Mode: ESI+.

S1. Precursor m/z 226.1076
strong (>30%): 226.108 [precursor]
medium (5-30%): 79.054 [C6H7+] 84.045 [C4H6NO+] 85.029 [C4H5O2+] 94.065 [C6H8N+] 95.073 96.081 [C6H10N+] 130.050 134.096 [C9H12N+] 162.091 [C10H12NO+] 180.102 [C10H14NO2+]
weak (<5%): 95.050 [C6H7O+] 97.028 [C5H5O2+] 97.065 [C6H9O+] 102.055 [C4H8NO2+] 112.040 [C5H6NO2+] 114.055 [C5H8NO2+] 131.034 [C5H7O4+] 159.066 [C7H11O4+] 166.086 [C9H12NO2+] 208.097 [C11H14NO3+] 224.092
Assignment: C11H16NO4+; most likely C11H15NO4 as [M+H]+. No structure assigned. Likely class: Carboxylic acids and derivatives. (p = 0.86). tR 123 s.

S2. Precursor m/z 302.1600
strong (>30%): 93.070 [C7H9+] 119.086 [C9H11+] 130.050 137.096 [C9H13O+] 148.061 [C5H10NO4+]
medium (5-30%): 79.055 [C6H7+] 81.070 [C6H9+] 84.045 [C4H6NO+] 91.054 [C7H7+] 95.049 [C6H7O+] 95.086 [C7H11+] 102.055 [C4H8NO2+] 107.086 [C8H11+] 109.101 [C8H13+] 111.081 [C7H11O+] 155.107 [C9H15O2+] 244.119 302.160 [precursor]
weak (<5%): 109.065 160.060 240.097
Assignment: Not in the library, but it fragments like a known compound (CC(=CCNC(CCC(=O)O)C(=O)O)CCC=C(C)C(=O)O) offset by -12.0000 = -C. So [M+H]+ of C14H23NO6. The formula is firmer than the structure. tR 94 s.

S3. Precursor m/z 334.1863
strong (>30%): 93.070 [C7H9+] 130.050 148.061 [C5H10NO4+]
medium (5-30%): 81.070 [C6H9+] 84.045 [C4H6NO+] 102.055 [C4H8NO2+] 105.070 [C8H9+] 107.086 [C8H11+] 111.081 [C7H11O+] 121.101 [C9H13+] 123.117 [C9H15+] 133.101 [C10H13+] 151.112 [C10H15O+] 160.061 [C6H10NO4+] 169.122 [C10H17O2+] 226.000 334.188 [precursor]
weak (<5%): 91.054 [C7H7+] 95.049 109.065 114.055 316.175
Assignment: C15H28NO7+; most likely C15H27NO7 as [M+H]+. No structure assigned. (p = 0.98). tR 83 s.
Ranked candidates for C15H27NO7 [M+H]+: 0.13 CC(=CCNC(CCC(=O)O)C(=O)O)CCC(O)C(C)(O)CO (in silico) | 0.87 other

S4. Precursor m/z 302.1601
strong (>30%): 93.070 [C7H9+] 130.050 137.096 [C9H13O+] 148.061 [C5H10NO4+]
medium (5-30%): 79.055 [C6H7+] 81.070 [C6H9+] 84.045 [C4H6NO+] 91.054 [C7H7+] 95.086 [C7H11+] 102.055 [C4H8NO2+] 107.086 [C8H11+] 109.101 [C8H13+] 111.081 [C7H11O+] 119.086 [C9H11+] 155.107 [C9H15O2+] 160.060 302.160 [precursor]
weak (<5%): 95.049 [C6H7O+] 109.065 114.055 142.050
Assignment: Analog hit: a known compound | CC(=CCNC(CCC(=O)O)C(=O)O)CCC=C(C)C(=O)O | [M+H]+ | delta -12.0000 | -C. Formula C14H23NO6, [M+H]+. The formula is firmer than the structure. tR 116 s.

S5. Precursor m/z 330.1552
strong (>30%): 84.045 [C4H6NO+] 119.086 130.050 148.061 [C5H10NO4+]
medium (5-30%): 91.054 [C7H7+] 93.070 [C7H9+] 95.086 [C7H11+] 102.055 [C4H8NO2+] 147.081 [C10H11O+] 165.091 [C10H13O2+] 330.155 [precursor]
weak (<5%): 79.055 [C6H7+] 111.044 [C6H7O2+] 121.102 [C9H13+] 129.070 135.081 137.096 [C9H13O+] 142.050 153.091
Assignment: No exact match. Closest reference: a known compound, CC(=CCNC(CCC(=O)O)C(=O)O)CCC=C(C)C(=O)O ([M+H]+ 314.1598), shifted by +15.9949 (+O). Ion C15H24NO7+, neutral C15H23NO7. The scaffold is a hypothesis. tR 139 s.

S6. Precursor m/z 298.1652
strong (>30%): 81.070 [C6H9+] 84.045 [C4H6NO+] 93.070 [C7H9+] 105.070 [C8H9+] 123.117 [C9H15+] 130.050 133.101 [C10H13+] 148.061 [C5H10NO4+]
medium (5-30%): 83.049 [C5H7O+] 91.054 [C7H7+] 95.049 [C6H7O+] 95.086 [C7H11+] 102.055 [C4H8NO2+] 107.086 [C8H11+] 109.065 [C7H9O+] 109.101 [C8H13+] 123.081 [C8H11O+] 142.050 [C6H8NO3+] 151.076 [C9H11O2+] 151.112 [C10H15O+] 281.138 298.164 [precursor]
Assignment: Composition C15H24NO5+; not identified further. (p = 0.97). tR 129 s.

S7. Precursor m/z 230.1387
strong (>30%): 83.086 [C6H11+ from *C1CCCCC1] 84.045 [C4H6NO+] 130.050 148.061 [C5H10NO4+ from *NC(CCC(=O)O)C(=O)O]
medium (5-30%): 102.055 [C4H8NO2+] 230.137 [precursor]
weak (<5%): 213.113
Assignment: [M+H]+ of C11H19NO4; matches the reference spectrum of O=C(O)CCC(NC1CCCCC1)C(=O)O. tR 154 s.

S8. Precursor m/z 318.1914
strong (>30%): 93.070 [C7H9+] 95.086 [C7H11+] 107.086 [C8H11+] 130.050 148.061 [C5H10NO4+]
medium (5-30%): 81.070 [C6H9+] 84.045 [C4H6NO+] 97.065 [C6H9O+] 102.055 [C4H8NO2+] 135.117 [C10H15+] 171.138 [C10H19O2+]
weak (<5%): 79.055 [C6H7+] 83.086 91.054 109.101 123.117 153.128 318.191 [precursor]
Assignment: C15H28NO6+; most likely C15H27NO6 as [M+H]+. No structure assigned. Likely class: Carboxylic acids and derivatives. (p = 0.96). tR 132 s.
Ranked candidates for C15H27NO6 [M+H]+: 0.04 O=C(O)CCC(NC(=O)CCCCCCCCCO)C(=O)O (in silico) | 0.04 3-hydroxydecanoyl glutamic acid, CCCCCCCC(O)CC(=O)NC(CCC(=O)O)C(=O)O (in silico) | 0.03 CCCCCC(O)CC(=O)C(C)NC(=O)CCC(O)C(=O)O | 0.89 other

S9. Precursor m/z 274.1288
strong (>30%): 84.045 [C4H6NO+] 85.065 [C5H9O+] 127.076 [C7H11O2+] 130.050 148.061 [C5H10NO4+]
medium (5-30%): 81.070 [C6H9+] 102.055 [C4H8NO2+] 109.065 [C7H9O+] 274.128 [precursor]
weak (<5%): 79.055
Assignment: C12H20NO6+; most likely C12H19NO6 as [M+H]+. No structure assigned. (p = 0.74). tR 81 s.

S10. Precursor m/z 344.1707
strong (>30%): 123.081 [C8H11O+] 197.117 [C11H17O3+]
medium (5-30%): 81.070 [C6H9+] 93.070 [C7H9+] 95.049 [C6H7O+] 95.086 [C7H11+] 107.086 [C8H11+] 119.086 [C9H11+] 133.101 [C10H13+] 135.117 [C10H15+] 141.055 [C7H9O3+] 148.061 [C5H10NO4+] 161.096 [C11H13O+] 179.107 [C11H15O2+] 344.172 [precursor]
weak (<5%): 79.055 84.045 [C4H6NO+] 99.044 [C5H7O2+] 105.070 [C8H9+] 121.065 [C8H9O+] 123.117 [C9H15+] 130.050
Assignment: Best ion formula, uncertain: C16H26NO7+. (p = 0.84). tR 130 s.

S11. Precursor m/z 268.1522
strong (>30%): 208.131 [C10H19NNaO2+] 268.153 [precursor]
medium (5-30%): 164.105 [C8H15NNaO+] 190.121 [C10H17NNaO+] 227.126 [C10H20NaO4+]
weak (<5%): 93.070 151.112 250.143 251.128
Assignment: C12H23NNaO4+; most likely C12H23NO4 as [M+Na]+. No structure assigned. (p = 0.97). tR 135 s.

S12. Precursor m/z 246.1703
strong (>30%): 93.070 [C7H9+] 107.086 [C8H11+] 116.071 133.101 [C10H13+] 151.112 [C10H15O+] 228.160 [C12H22NO3+] 246.170 [precursor]
medium (5-30%): 81.070 [C6H9+] 91.054 [C7H7+] 95.049 [C6H7O+] 105.070 [C8H9+] 109.101 [C8H13+] 123.117 [C9H15+] 125.096 [C8H13O+] 169.123 [C10H17O2+] 193.123 [C12H17O2+] 210.149 [C12H20NO2+]
weak (<5%): 95.086 109.065 123.081 168.139 211.133 [C12H19O3+]
Assignment: Composition C12H24NO4+; not identified further. (p = 1.00). tR 134 s.

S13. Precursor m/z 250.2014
strong (>30%): 93.070 [C7H9+] 151.112 [C10H15O+] 205.144 [C10H21O4+]
medium (5-30%): 81.070 [C6H9+] 95.086 [C7H11+] 107.086 [C8H11+] 123.117 [C9H15+] 187.133 [C10H19O3+]
weak (<5%): 95.049 133.101
Assignment: Best ion formula, uncertain: C12H28NO4+. (p = 0.81). tR 153 s.

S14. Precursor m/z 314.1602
strong (>30%): 93.070 [C7H9+] 95.049 [C6H7O+] 107.086 [C8H11+] 121.101 [C9H13+] 131.086 [C10H11+] 149.096 [C10H13O+] 167.107 [C10H15O2+]
medium (5-30%): 79.054 [C6H7+] 81.070 [C6H9+] 84.045 [C4H6NO+] 85.029 [C4H5O2+] 91.054 [C7H7+] 105.070 [C8H9+] 107.049 [C7H7O+] 109.065 [C7H9O+] 121.065 [C8H9O+] 130.050 148.061 [C5H10NO4+] 314.160 [precursor]
weak (<5%): 87.044 [C4H7O2+] 102.055 [C4H8NO2+] 129.070 [C10H9+]
Assignment: Composition C15H24NO6+; not identified further. (p = 1.00). tR 140 s.

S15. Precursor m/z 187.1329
strong (>30%): 93.070 [C7H9+]
medium (5-30%): 81.070 [C6H9+] 91.054 [C7H7+] 95.049 [C6H7O+] 95.086 [C7H11+] 123.117 [C9H15+] 151.112 [C10H15O+]
weak (<5%): 105.070 107.086 133.101
Assignment: Composition C10H19O3+; not identified further. (p = 1.00). tR 153 s.

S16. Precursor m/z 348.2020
strong (>30%): 114.055 [C5H8NO2+] 142.050 [C6H8NO3+] 160.061 [C6H10NO4+]
medium (5-30%): 81.070 [C6H9+] 84.045 [C4H6NO+] 93.070 [C7H9+] 105.070 [C8H9+] 107.086 [C8H11+] 123.117 [C9H15+] 130.050 133.101 [C10H13+] 148.061 [C5H10NO4+] 151.112 [C10H15O+] 348.203 [precursor]
weak (<5%): 85.065 91.054 95.086 102.055 109.101 139.112 298.167 330.190
Assignment: C16H30NO7+; most likely C16H29NO7 as [M+H]+. No structure assigned. Likely class: Carboxylic acids and derivatives. (p = 0.90). tR 133 s.

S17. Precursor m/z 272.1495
strong (>30%): 107.086 [C8H11+] 125.096 [C8H13O+]
medium (5-30%): 81.070 [C6H9+]
weak (<5%): 79.055 [C6H7+] 148.061 208.098 227.176 254.102
Assignment: Composition C13H22NO5+; not identified further. (p = 0.98). tR 115 s.

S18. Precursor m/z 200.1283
strong (>30%): 95.049 [C6H7O+] 124.076 [C7H10NO+] 200.128 [precursor]
medium (5-30%): 104.071 [C4H10NO2+] 107.049 [C7H7O+] 182.118 [C10H16NO2+]
weak (<5%): 81.034 86.060 128.951 152.107 [C9H14NO+] 164.107
Assignment: Composition C10H18NO3+; not identified further. (p = 1.00). tR 132 s.

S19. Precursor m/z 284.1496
strong (>30%): 95.086 [C7H11+] 148.061 [C5H10NO4+] 160.061 [C6H10NO4+]
medium (5-30%): 84.045 [C4H6NO+] 93.070 [C7H9+] 102.055 [C4H8NO2+] 114.055 [C5H8NO2+] 119.086 [C9H11+] 130.050 137.096 [C9H13O+] 142.050 [C6H8NO3+] 284.150 [precursor]
weak (<5%): 79.055 91.054 107.086 200.092 226.108 249.112 267.123
Assignment: Composition C14H22NO5+; not identified further. (p = 1.00). tR 150 s.

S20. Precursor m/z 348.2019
strong (>30%): 93.070 [C7H9+] 111.080 [C7H11O+] 128.071 [C6H10NO2+] 130.050 148.061 [C5H10NO4+] 174.076 [C7H12NO4+] 348.202 [precursor]
medium (5-30%): 81.070 [C6H9+] 84.045 [C4H6NO+] 91.054 [C7H7+] 102.055 [C4H8NO2+] 105.070 [C8H9+] 107.086 [C8H11+] 109.102 [C8H13+] 114.055 [C5H8NO2+] 121.102 [C9H13+] 123.117 [C9H15+] 133.101 [C10H13+] 151.112 [C10H15O+] 156.065 [C7H10NO3+] 169.123 [C10H17O2+] 330.192 [C16H28NO6+]
Assignment: Best ion formula, uncertain: C16H30NO7+. (p = 0.58). tR 155 s.

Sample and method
Instrument: Q Exactive
Run details: method: Q Exactive; material: 7'-OH-L-NGG; run type: standard
Study: 220420 CCEP2107JA EnvMetabOrbi
Keywords: Ocean
MassIVE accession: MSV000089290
